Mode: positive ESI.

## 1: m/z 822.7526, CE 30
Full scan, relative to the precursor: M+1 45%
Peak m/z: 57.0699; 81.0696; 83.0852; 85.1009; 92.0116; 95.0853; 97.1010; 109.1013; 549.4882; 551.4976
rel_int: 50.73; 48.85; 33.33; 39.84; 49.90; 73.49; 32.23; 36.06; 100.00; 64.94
Ion C51H100NO6+, likely [M+NH4]+ of C51H96O6; structure open. Likely class: Glycerolipids. Estimated probability 0.94. Observed at 14.1 min.
Peak assignments: 549.4882: C35H65O4+ | 109.1013: C8H13+ | 97.1010: C7H13+ | 95.0853: C7H11+ | 85.1009: C6H13+ | 83.0852: C6H11+ | 81.0696: C6H9+ | 57.0699: C4H9+

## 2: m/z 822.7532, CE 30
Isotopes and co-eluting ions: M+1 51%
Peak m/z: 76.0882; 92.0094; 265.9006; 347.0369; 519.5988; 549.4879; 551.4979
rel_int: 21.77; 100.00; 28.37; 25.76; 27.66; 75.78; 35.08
Ion C51H100NO6+, likely [M+NH4]+ of C51H96O6; structure open. Likely class: Glycerolipids. Estimated probability 0.94. Observed at 13.0 min.
Peak assignments: 549.4879: C35H65O4+

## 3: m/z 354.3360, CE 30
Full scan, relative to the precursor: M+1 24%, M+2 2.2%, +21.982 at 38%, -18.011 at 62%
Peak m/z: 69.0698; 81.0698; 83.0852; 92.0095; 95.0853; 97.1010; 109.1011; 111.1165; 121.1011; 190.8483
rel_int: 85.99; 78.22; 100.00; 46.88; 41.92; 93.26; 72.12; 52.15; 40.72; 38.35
The ion is C22H44NO2+. Estimated probability 0.99. Observed at 11.6 min.
Peak assignments: 121.1011: C9H13+ | 111.1165: C8H15+ | 109.1011: C8H13+ | 97.1010: C7H13+ | 95.0853: C7H11+ | 83.0852: C6H11+ | 81.0698: C6H9+ | 69.0698: C5H9+

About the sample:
Species: Mus musculus
MS platform: Thermo Q Exactive Orbitrap
Preparation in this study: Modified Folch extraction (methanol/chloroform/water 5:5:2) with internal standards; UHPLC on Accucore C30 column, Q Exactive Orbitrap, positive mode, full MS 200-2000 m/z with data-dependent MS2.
Sample metadata: genotype: Bckdha knockout; dose: 100 uM; strain: 3T3-L1; cobalamin: 500 nM; time: 96 h; material: differentiated adipocytes (cultured cells); treatment: iso-FA 16:0[D7] tracer
Data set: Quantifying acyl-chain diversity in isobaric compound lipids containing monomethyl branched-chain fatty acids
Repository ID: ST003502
